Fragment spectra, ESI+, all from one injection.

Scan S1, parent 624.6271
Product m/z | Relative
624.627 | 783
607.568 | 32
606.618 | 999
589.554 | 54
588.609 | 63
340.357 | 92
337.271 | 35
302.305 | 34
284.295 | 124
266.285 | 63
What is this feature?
C40H81NO3, seen as [M+H]+: Cer 40:0;O2. Compound class: ceramide. RT 517 s.
Assigned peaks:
- 266.285 = C18H36N+
- 284.295 = C18H38NO+
- 302.305 = C18H40NO2+
- 340.357 = C22H46NO+
- 588.609 = C40H78NO+ loss of 2 H2O
- 606.618 = C40H80NO2+ loss of H2O
- 624.627 = precursor

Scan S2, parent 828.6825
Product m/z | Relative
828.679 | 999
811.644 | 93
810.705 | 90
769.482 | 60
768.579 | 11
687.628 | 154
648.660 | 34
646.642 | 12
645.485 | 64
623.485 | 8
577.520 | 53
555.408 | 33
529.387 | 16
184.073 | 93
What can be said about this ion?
Level 3: PC O-40:2 | C48H94NO7P | [M+H]+. RT 515 s.
Assigned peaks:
- 184.073 = C5H15NO4P+
- 577.520 = C37H69O4+
- 645.485 = C36H70O7P+
- 687.628 = C45H83O4+
- 828.679 = precursor

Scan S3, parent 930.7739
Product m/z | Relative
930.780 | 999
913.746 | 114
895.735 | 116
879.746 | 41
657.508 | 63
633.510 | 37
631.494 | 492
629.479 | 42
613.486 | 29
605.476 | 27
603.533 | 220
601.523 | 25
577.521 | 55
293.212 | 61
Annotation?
Best ion formula, uncertain: C57H104NO8+. RT 543 s.
Assigned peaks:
- 293.212 = C18H29O3+
- 577.521 = C37H69O4+
- 601.523 = C39H69O4+
- 603.533 = C39H71O4+
- 605.476 = C37H65O6+
- 613.486 = C39H65O5+
- 629.479 = C39H65O6+
- 631.494 = C39H67O6+
- 633.510 = C39H69O6+
- 657.508 = C41H69O6+
- 895.735 = C57H99O7+ loss of H2O + NH3
- 913.746 = C57H101O8+ loss of NH3
- 930.780 = precursor

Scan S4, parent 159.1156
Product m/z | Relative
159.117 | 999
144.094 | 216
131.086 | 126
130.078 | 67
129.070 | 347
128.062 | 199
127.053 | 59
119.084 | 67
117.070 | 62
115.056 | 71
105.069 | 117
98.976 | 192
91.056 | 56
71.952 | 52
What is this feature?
The ion is C12H15+. RT 544 s.
Assigned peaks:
- 105.069 = C8H9+ loss of C4H6
- 117.070 = C9H9+ loss of C3H6
- 119.084 = C9H11+ loss of C3H4
- 129.070 = C10H9+ loss of C2H6
- 131.086 = C10H11+ loss of C2H4
- 159.117 = precursor

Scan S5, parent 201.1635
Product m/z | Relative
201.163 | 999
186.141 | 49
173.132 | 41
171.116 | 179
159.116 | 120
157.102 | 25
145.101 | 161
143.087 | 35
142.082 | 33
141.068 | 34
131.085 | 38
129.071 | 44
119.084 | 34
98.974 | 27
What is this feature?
The ion is C15H21+. RT 545 s.
Assigned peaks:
- 119.084 = C9H11+ loss of C6H10
- 129.071 = C10H9+ loss of C5H12
- 131.085 = C10H11+ loss of C5H10
- 145.101 = C11H13+ loss of C4H8
- 157.102 = C12H13+ loss of C3H8
- 159.116 = C12H15+ loss of C3H6
- 171.116 = C13H15+ loss of C2H6
- 173.132 = C13H17+ loss of C2H4
- 201.163 = precursor

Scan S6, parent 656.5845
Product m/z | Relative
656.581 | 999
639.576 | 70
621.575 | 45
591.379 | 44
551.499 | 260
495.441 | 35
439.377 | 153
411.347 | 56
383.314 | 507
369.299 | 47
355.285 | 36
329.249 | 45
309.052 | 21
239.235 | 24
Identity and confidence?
[M+NH4]+ of TG 36:0, C39H74O6 (rule-based lipid annotation). RT 526 s.
Assigned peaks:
- 239.235 = C16H31O+
- 329.249 = C22H33O2+
- 355.285 = C21H39O4+
- 369.299 = C22H41O4+
- 383.314 = C23H43O4+
- 411.347 = C25H47O4+
- 439.377 = C27H51O4+
- 495.441 = C31H59O4+
- 551.499 = C35H67O4+
- 656.581 = precursor

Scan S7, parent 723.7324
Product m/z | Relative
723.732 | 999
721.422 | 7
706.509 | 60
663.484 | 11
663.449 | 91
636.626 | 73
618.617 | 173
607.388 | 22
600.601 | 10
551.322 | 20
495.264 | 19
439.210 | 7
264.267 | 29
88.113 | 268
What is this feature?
Not annotated. RT 523 s.

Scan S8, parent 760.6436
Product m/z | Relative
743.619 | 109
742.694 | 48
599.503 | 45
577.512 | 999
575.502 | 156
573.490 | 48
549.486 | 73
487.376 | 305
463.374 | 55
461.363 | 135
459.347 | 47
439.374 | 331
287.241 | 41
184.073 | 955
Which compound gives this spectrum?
triacylglycerol; TG 44:4; C47H82O6; [M+NH4]+. RT 555 s.
Assigned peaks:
- 439.374 = C27H51O4+
- 459.347 = C29H47O4+
- 461.363 = C29H49O4+
- 487.376 = C31H51O4+
- 549.486 = C35H65O4+
- 573.490 = C37H65O4+
- 575.502 = C37H67O4+
- 599.503 = C39H67O4+
- 743.619 = C47H83O6+ loss of NH3

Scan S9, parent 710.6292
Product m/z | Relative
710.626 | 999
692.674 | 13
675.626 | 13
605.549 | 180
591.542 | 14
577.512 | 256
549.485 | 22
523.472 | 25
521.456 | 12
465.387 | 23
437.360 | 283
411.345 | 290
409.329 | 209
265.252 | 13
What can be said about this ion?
Likely formula C43H80O6 ([M+NH4]+, ion C43H84NO6+). RT 555 s.
Assigned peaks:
- 265.252 = C18H33O+
- 409.329 = C25H45O4+
- 411.345 = C25H47O4+
- 437.360 = C27H49O4+
- 521.456 = C33H61O4+
- 523.472 = C33H63O4+
- 549.485 = C35H65O4+
- 605.549 = C39H73O4+
- 710.626 = precursor

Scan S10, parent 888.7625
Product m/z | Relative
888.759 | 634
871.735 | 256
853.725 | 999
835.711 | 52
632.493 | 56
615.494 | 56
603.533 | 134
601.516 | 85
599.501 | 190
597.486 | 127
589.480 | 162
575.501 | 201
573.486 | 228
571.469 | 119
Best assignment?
Likely formula C55H98O7 ([M+NH4]+, ion C55H102NO7+). RT 536 s.
Assigned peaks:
- 571.469 = C37H63O4+
- 573.486 = C37H65O4+
- 575.501 = C37H67O4+
- 589.480 = C37H65O5+
- 599.501 = C39H67O4+
- 601.516 = C39H69O4+
- 603.533 = C39H71O4+
- 615.494 = C39H67O5+
- 632.493 = C38H66NO6+
- 835.711 = C55H95O5+ loss of 2 H2O + NH3
- 853.725 = C55H97O6+ loss of H2O + NH3
- 871.735 = C55H99O7+ loss of NH3
- 888.759 = precursor

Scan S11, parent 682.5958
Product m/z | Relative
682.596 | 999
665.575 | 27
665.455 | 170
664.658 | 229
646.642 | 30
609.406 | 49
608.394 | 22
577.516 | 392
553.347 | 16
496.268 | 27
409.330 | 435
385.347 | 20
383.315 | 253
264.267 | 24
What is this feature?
Likely formula C41H76O6 ([M+NH4]+, ion C41H80NO6+). Likely class: Glycerolipids. RT 533 s.
Assigned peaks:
- 264.267 = C18H34N+
- 383.315 = C23H43O4+
- 409.330 = C25H45O4+
- 577.516 = C37H69O4+
- 665.575 = C41H77O6+ loss of NH3
- 682.596 = precursor

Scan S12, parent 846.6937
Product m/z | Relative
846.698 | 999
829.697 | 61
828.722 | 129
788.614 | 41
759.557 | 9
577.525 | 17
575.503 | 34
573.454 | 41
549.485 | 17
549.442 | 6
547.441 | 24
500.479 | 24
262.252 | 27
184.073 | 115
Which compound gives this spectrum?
phosphatidylcholine; PC 40:0; C48H96NO8P; [M+H]+. RT 539 s.
Assigned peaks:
- 184.073 = C5H15NO4P+
- 262.252 = C18H32N+
- 549.485 = C35H65O4+
- 788.614 = C44H87NO8P+ loss of C4H10
- 846.698 = precursor

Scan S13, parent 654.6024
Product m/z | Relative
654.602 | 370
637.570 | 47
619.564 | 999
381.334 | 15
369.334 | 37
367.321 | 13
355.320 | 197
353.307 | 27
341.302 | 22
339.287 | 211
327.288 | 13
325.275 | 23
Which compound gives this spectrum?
[M+NH4]+ of DG 18:1_19:0, C40H76O5 (rule-based lipid annotation). Chain lengths come from the fragments; sn-positions and double-bond positions are open. RT 522 s.
Assigned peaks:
- 339.287 = C21H39O3+
- 355.320 = C22H43O3+
- 619.564 = C40H75O4+ loss of H2O + NH3
- 654.602 = precursor

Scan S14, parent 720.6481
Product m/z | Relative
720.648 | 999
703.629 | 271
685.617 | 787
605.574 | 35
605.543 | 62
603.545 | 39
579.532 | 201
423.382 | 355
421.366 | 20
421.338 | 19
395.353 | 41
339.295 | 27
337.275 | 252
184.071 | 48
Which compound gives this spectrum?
Fragments are those of a diacylglycerol. Mass fits DG 18:2_24:1, C45H82O5, as [M+NH4]+. RT 542 s.
Assigned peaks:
- 337.275 = C21H37O3+
- 395.353 = C25H47O3+
- 423.382 = C27H51O3+
- 579.532 = C37H71O4+
- 603.545 = C43H71O+
- 685.617 = C45H81O4+ loss of H2O + NH3
- 703.629 = C45H83O5+ loss of NH3
- 720.648 = precursor

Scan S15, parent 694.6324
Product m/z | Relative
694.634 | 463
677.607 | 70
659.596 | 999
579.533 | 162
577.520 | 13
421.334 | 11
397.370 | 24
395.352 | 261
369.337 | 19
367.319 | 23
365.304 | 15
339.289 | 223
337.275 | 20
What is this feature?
[M+NH4]+ of DG 18:1_22:1, C43H80O5 (rule-based lipid annotation). RT 537 s.
Assigned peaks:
- 339.289 = C21H39O3+
- 395.352 = C25H47O3+
- 579.533 = C37H71O4+
- 659.596 = C43H79O4+ loss of H2O + NH3
- 677.607 = C43H81O5+ loss of NH3
- 694.634 = precursor

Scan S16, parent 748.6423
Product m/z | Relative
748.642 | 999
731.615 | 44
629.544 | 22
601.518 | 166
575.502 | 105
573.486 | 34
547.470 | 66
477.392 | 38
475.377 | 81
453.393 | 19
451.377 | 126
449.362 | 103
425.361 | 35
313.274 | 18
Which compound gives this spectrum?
Lipid: TG 43:3 (C46H82O6, [M+NH4]+). RT 551 s.
Assigned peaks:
- 313.274 = C19H37O3+
- 425.361 = C26H49O4+
- 449.362 = C28H49O4+
- 451.377 = C28H51O4+
- 453.393 = C28H53O4+
- 475.377 = C30H51O4+
- 477.392 = C30H53O4+
- 547.470 = C35H63O4+
- 573.486 = C37H65O4+
- 575.502 = C37H67O4+
- 601.518 = C39H69O4+
- 731.615 = C46H83O6+ loss of NH3
- 748.642 = precursor

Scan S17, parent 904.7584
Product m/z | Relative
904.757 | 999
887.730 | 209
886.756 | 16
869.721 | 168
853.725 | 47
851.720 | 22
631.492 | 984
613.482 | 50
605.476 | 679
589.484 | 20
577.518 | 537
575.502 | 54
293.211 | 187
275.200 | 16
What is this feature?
[M+NH4]+ of C55H98O8. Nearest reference: TG 52:4;O2; the fit is partial. RT 540 s.
Assigned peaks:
- 293.211 = C18H29O3+
- 577.518 = C37H69O4+
- 605.476 = C37H65O6+
- 631.492 = C39H67O6+
- 887.730 = C55H99O8+ loss of NH3
- 904.757 = precursor

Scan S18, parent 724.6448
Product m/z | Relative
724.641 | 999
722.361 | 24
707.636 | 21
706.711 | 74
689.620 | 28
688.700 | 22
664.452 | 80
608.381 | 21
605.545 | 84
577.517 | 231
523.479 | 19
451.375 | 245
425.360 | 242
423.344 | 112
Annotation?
Lipid: TG 41:1 (C44H82O6, [M+NH4]+). RT 564 s.
Assigned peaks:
- 423.344 = C26H47O4+
- 425.360 = C26H49O4+
- 451.375 = C28H51O4+
- 577.517 = C37H69O4+
- 724.641 = precursor

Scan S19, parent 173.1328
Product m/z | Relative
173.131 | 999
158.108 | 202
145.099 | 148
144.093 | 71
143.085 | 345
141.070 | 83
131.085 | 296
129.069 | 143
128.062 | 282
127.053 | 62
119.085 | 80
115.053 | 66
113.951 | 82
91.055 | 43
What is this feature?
The ion is C13H17+. RT 544 s.
Ranked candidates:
- 1,1,6-Trimethyl-1,2-dihydronaphthalene, Cc1ccc2c(c1)C=CCC2(C)C as [M+H]+: 9%
- 4,6,7-trimethyl-1,2,3,4-tetrahydronaphthalen-1-ol, Cc1cc2c(cc1C)C(O)CCC2C as [M+H-H2O]+: 5%
- not listed: 86%
Assigned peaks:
- 91.055 = C7H7+ loss of C6H10
- 115.053 = C9H7+ loss of C4H10
- 119.085 = C9H11+ loss of C4H6
- 129.069 = C10H9+ loss of C3H8
- 131.085 = C10H11+ loss of C3H6
- 143.085 = C11H11+ loss of C2H6
- 173.131 = precursor

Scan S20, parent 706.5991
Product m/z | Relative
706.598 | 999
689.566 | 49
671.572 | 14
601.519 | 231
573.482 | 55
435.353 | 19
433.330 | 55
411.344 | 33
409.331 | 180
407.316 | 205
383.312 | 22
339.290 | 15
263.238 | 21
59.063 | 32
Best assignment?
[M+NH4]+ of TG 40:3, C43H76O6 (rule-based lipid annotation). Sum composition; the individual chains are not resolved. RT 518 s.
Assigned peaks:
- 263.238 = C18H31O+
- 339.290 = C21H39O3+
- 383.312 = C23H43O4+
- 407.316 = C25H43O4+
- 409.331 = C25H45O4+
- 411.344 = C25H47O4+
- 433.330 = C27H45O4+
- 601.519 = C39H69O4+
- 689.566 = C43H77O6+ loss of NH3
- 706.598 = precursor

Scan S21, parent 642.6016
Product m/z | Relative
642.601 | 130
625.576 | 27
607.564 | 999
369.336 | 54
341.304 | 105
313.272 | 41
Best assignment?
Best ion formula, uncertain: C39H80NO5+. RT 533 s.
Assigned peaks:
- 313.272 = C19H37O3+
- 341.304 = C21H41O3+
- 369.336 = C23H45O3+
- 607.564 = C39H75O4+ loss of H2O + NH3
- 642.601 = precursor

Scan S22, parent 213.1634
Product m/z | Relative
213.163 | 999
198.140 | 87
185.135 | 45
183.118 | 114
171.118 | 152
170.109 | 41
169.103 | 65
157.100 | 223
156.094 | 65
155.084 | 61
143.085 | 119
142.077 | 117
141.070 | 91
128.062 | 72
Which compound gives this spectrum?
The ion is C16H21+. RT 545 s.
Assigned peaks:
- 141.070 = C11H9+ loss of C5H12
- 143.085 = C11H11+ loss of C5H10
- 155.084 = C12H11+ loss of C4H10
- 157.100 = C12H13+ loss of C4H8
- 171.118 = C13H15+ loss of C3H6
- 213.163 = precursor

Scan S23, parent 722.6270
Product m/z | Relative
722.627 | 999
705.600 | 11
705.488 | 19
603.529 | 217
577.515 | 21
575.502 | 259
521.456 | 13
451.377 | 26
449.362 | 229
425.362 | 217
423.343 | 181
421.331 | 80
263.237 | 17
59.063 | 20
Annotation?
Lipid: TG 41:2 (C44H80O6, [M+NH4]+). Sum composition; the individual chains are not resolved. RT 548 s.
Assigned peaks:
- 263.237 = C18H31O+
- 421.331 = C26H45O4+
- 425.362 = C26H49O4+
- 449.362 = C28H49O4+
- 451.377 = C28H51O4+
- 521.456 = C33H61O4+
- 575.502 = C37H67O4+
- 577.515 = C37H69O4+
- 603.529 = C39H71O4+
- 705.600 = C44H81O6+ loss of NH3
- 722.627 = precursor

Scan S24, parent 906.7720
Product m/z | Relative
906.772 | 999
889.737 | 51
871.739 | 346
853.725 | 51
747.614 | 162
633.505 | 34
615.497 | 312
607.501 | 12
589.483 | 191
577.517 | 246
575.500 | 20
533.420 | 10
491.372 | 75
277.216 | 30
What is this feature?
Best ion formula, uncertain: C55H104NO8+. RT 528 s.
Assigned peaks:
- 277.216 = C18H29O2+
- 491.372 = C30H51O5+
- 575.500 = C37H67O4+
- 577.517 = C37H69O4+
- 589.483 = C37H65O5+
- 633.505 = C39H69O6+
- 747.614 = C46H83O7+
- 853.725 = C55H97O6+ loss of 2 H2O + NH3
- 871.739 = C55H99O7+ loss of H2O + NH3
- 906.772 = precursor

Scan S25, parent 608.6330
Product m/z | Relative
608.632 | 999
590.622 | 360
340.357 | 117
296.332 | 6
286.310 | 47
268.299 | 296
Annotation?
Likely formula C40H81NO2 ([M+H]+, ion C40H82NO2+). Likely class: Fatty Acyls. RT 534 s.
Ranked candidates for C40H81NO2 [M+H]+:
- N-[(2S,3R)-3-hydroxyoctadecan-2-yl]docosanamide, CCCCCCCCCCCCCCCCCCCCCC(=O)NC(C)C(O)CCCCCCCCCCCCCCC: 30%
- CCCCCCCCCCCCCCCCCCCCCC(=O)NC(CO)CCCCCCCCCCCCCCCC (in silico): 5%
- not listed: 65%
Assigned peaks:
- 268.299 = C18H38N+
- 286.310 = C18H40NO+
- 340.357 = C22H46NO+
- 590.622 = C40H80NO+ loss of H2O
- 608.632 = precursor

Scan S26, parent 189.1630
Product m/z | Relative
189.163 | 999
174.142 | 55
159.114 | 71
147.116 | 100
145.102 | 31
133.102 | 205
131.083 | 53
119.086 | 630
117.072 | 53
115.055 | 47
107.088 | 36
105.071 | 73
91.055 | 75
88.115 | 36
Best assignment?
The ion is C14H21+. RT 541 s.
Assigned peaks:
- 91.055 = C7H7+ loss of C7H14
- 119.086 = C9H11+ loss of C5H10
- 133.102 = C10H13+ loss of C4H8
- 145.102 = C11H13+ loss of C3H8
- 147.116 = C11H15+ loss of C3H6
- 189.163 = precursor

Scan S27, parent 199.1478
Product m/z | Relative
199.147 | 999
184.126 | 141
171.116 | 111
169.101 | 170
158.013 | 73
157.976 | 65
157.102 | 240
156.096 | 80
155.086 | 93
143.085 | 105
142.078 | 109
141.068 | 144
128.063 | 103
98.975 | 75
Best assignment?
The ion is C15H19+. RT 544 s.
Assigned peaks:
- 143.085 = C11H11+ loss of C4H8
- 155.086 = C12H11+ loss of C3H8
- 157.102 = C12H13+ loss of C3H6
- 169.101 = C13H13+ loss of C2H6
- 171.116 = C13H15+ loss of C2H4
- 199.147 = precursor

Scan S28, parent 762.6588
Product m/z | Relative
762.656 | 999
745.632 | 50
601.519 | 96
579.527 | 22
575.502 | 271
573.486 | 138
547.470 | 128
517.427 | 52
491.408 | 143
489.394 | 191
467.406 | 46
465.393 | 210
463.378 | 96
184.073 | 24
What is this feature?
Lipid: TG 44:3 (C47H84O6, [M+NH4]+). Sum composition; the individual chains are not resolved. RT 560 s.
Assigned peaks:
- 463.378 = C29H51O4+
- 465.393 = C29H53O4+
- 467.406 = C29H55O4+
- 489.394 = C31H53O4+
- 491.408 = C31H55O4+
- 517.427 = C33H57O4+
- 547.470 = C35H63O4+
- 573.486 = C37H65O4+
- 575.502 = C37H67O4+
- 601.519 = C39H69O4+
- 745.632 = C47H85O6+ loss of NH3
- 762.656 = precursor

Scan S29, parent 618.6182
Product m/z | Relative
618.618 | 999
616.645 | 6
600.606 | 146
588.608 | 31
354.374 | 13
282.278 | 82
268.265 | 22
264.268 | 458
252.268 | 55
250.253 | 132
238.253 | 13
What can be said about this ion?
The ion is C41H80NO2+. Likely class: Sphingolipids. RT 523 s.
Assigned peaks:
- 250.253 = C17H32N+
- 252.268 = C17H34N+
- 264.268 = C18H34N+
- 268.265 = C17H34NO+
- 282.278 = C18H36NO+
- 588.608 = C40H78NO+ loss of CH2O
- 600.606 = C41H78NO+ loss of H2O
- 618.618 = precursor

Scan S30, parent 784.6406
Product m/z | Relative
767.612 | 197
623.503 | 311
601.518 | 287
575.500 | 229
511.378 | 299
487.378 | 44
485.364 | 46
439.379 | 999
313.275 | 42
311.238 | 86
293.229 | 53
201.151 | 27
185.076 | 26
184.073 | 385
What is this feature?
Level 3: TG 46:6 | C49H82O6 | [M+NH4]+. RT 546 s.
Assigned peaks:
- 293.229 = C22H29+
- 311.238 = C22H31O+
- 313.275 = C19H37O3+
- 439.379 = C27H51O4+
- 485.364 = C31H49O4+
- 487.378 = C31H51O4+
- 511.378 = C33H51O4+
- 575.500 = C37H67O4+
- 601.518 = C39H69O4+
- 623.503 = C41H67O4+
- 767.612 = C49H83O6+ loss of NH3

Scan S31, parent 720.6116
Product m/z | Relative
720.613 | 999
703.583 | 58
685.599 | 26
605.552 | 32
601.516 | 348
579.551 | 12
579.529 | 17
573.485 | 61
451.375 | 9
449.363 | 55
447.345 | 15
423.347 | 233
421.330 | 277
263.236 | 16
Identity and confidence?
Level 3: TG 41:3 | C44H78O6 | [M+NH4]+. RT 527 s.
Assigned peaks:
- 263.236 = C18H31O+
- 421.330 = C26H45O4+
- 423.347 = C26H47O4+
- 447.345 = C28H47O4+
- 449.363 = C28H49O4+
- 573.485 = C37H65O4+
- 601.516 = C39H69O4+
- 605.552 = C39H73O4+
- 703.583 = C44H79O6+ loss of NH3
- 720.613 = precursor

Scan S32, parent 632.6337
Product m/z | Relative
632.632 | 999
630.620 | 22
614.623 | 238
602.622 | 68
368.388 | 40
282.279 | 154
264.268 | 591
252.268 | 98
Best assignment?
The ion is C42H82NO2+. Likely class: Sphingolipids. RT 534 s.
Assigned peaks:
- 252.268 = C17H34N+
- 264.268 = C18H34N+
- 282.279 = C18H36NO+
- 368.388 = C24H50NO+
- 602.622 = C41H80NO+ loss of CH2O
- 614.623 = C42H80NO+ loss of H2O
- 632.632 = precursor

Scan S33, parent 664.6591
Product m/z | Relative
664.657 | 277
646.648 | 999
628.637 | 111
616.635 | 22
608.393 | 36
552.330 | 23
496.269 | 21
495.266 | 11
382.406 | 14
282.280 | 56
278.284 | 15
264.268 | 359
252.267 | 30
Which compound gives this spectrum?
Head-group and chain ions give ceramide: Cer 18:1;O2/25:0, C43H85NO3, [M+H]+. RT 546 s.
Assigned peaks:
- 264.268 = C18H34N+
- 282.280 = C18H36NO+
- 628.637 = C43H82NO+ loss of 2 H2O
- 646.648 = C43H84NO2+ loss of H2O
- 664.657 = precursor

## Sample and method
Sample origin: Mus musculus
Study design: Untargeted lipidomics compares hepatic lipid profiles of wild type and knockout mice fed a high fat diet for 10 weeks. Each sample pooled liver tissue from three mice of the same group.
Method: QTOF positive mode
Medium: high fat diet for 10 weeks
Genotype: knockout
Material: liver
Dataset: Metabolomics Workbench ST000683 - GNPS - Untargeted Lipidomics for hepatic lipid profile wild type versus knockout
